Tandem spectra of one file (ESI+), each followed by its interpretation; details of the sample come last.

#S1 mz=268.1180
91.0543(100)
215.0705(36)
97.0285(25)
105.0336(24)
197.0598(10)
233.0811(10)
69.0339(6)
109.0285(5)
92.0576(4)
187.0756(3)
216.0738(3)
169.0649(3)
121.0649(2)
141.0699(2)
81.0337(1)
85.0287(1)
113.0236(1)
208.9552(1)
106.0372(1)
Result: C13H14O5, [M+NH4]+: Goniotriol or an isomer (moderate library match). O=C1C=CC(O)C(C(O)C(O)c2ccccc2)O1. Class: Pyrans. Retention 0.9 min.
Peak assignments: 233.0811 C13H13O4+ (H2O + NH3 lost); 215.0705 C13H11O3+ (2 H2O + NH3 lost); 197.0598 C13H9O2+ (H9NO3 lost); 187.0756 C12H11O2+ (CH7NO3 lost); 169.0649 C12H9O+ (CH9NO4 lost); 141.0699 C11H9+; 121.0649 C8H9O+; 113.0236 C5H5O3+; 109.0285 C6H5O2+; 105.0336 C7H5O+; 97.0285 C5H5O2+; 91.0543 C7H7+; 85.0287 C4H5O2+

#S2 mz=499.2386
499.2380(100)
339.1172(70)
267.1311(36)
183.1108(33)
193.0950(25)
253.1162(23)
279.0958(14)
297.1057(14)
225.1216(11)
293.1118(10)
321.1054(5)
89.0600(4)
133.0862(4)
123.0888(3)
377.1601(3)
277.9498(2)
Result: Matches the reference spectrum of arthrobactin. Formula C20H36N4O9, ion [M+Na]+, structure CC(=O)N(O)CCCCCNC(=O)CC(O)(CC(=O)NCCCCCN(O)C(C)=O)C(=O)O. Compound class: Lipids and lipid-like molecules / Fatty Acyls. Retention 0.9 min.
Peak assignments: 499.2380 precursor; 339.1172 C13H20N2NaO7+; 297.1057 C11H18N2NaO6+; 293.1118 C12H18N2NaO5+; 279.0958 C11H16N2NaO5+; 253.1162 C10H18N2NaO4+; 225.1216 C9H18N2NaO3+; 193.0950 C8H14N2NaO2+; 183.1108 C7H16N2NaO2+; 123.0888 C5H12N2Na+

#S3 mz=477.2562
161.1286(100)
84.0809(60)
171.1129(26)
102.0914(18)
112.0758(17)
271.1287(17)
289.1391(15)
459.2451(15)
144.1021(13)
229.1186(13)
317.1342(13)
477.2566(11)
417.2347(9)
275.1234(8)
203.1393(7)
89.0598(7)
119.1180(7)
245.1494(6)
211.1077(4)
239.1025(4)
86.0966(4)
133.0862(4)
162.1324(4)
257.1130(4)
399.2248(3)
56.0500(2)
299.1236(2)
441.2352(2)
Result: Likely formula C20H36N4O9 ([M+H]+, ion C20H37N4O9+). Likely class: Fatty Acyls. (p = 1.00). Retention 0.9 min.
Structure candidates for C20H36N4O9 [M+H]+, most likely first: arthrobactin, CC(=O)N(O)CCCCCNC(=O)CC(O)(CC(=O)NCCCCCN(O)C(C)=O)C(=O)O 33%; CC(=O)N(O)CCCCCNC(=O)CC(O)(CC(=O)O)C(=O)NCCCCCN(O)C(C)=O (in silico) 14%; none of these 53%
Peak assignments: 477.2566 precursor; 459.2451 C20H35N4O8+ (H2O lost); 417.2347 C18H33N4O7+ (C2H4O2 lost); 317.1342 C13H21N2O7+; 289.1391 C12H21N2O6+; 275.1234 C11H19N2O6+; 271.1287 C12H19N2O5+; 245.1494 C11H21N2O4+; 229.1186 C10H17N2O4+; 203.1393 C9H19N2O3+; 171.1129 C8H15N2O2+; 161.1286 C7H17N2O2+; 144.1021 C7H14NO2+; 119.1180 C5H15N2O+; 112.0758 C6H10NO+; 102.0914 C5H12NO+; 89.0598 C4H9O2+; 84.0809 C5H10N+

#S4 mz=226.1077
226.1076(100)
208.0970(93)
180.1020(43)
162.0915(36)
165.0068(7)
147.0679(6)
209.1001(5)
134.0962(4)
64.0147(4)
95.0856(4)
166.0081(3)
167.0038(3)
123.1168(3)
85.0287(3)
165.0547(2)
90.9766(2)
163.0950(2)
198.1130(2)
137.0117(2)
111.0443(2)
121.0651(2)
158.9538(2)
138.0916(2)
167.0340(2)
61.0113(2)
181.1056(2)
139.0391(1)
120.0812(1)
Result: Likely formula C11H15NO4 ([M+H]+, ion C11H16NO4+). (p = 0.93). Retention 0.9 min.
Structure candidates for C11H15NO4 [M+H]+, most likely first: CC12C(=O)N(CCO)C(=O)C1C1CCC2O1 14%; none of these 86%
Peak assignments: 226.1076 precursor; 208.0970 C11H14NO3+ (H2O lost); 180.1020 C10H14NO2+ (CH2O2 lost); 162.0915 C10H12NO+ (CH2O2 + H2O lost); 134.0962 C9H12N+ (C2H4O4 lost)

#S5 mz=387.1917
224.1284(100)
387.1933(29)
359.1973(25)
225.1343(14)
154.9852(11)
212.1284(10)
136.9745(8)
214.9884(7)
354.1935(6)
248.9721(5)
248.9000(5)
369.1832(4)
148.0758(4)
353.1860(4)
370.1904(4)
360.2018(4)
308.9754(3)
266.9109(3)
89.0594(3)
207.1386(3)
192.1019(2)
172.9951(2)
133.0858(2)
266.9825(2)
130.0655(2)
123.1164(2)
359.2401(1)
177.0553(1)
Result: Likely formula C21H26N2O5 ([M+H]+, ion C21H27N2O5+). (p = 0.92). Retention 0.9 min.
Peak assignments: 387.1933 precursor; 359.1973 C20H27N2O4+ (CO lost); 224.1284 C12H18NO3+; 212.1284 C11H18NO3+

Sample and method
Instrument: Q-Exactive plus
Dose: concentration level 1
Material: NIH standard mixture
Method: MS1 resolution 35K, TOP4
Run type: standard
Dataset: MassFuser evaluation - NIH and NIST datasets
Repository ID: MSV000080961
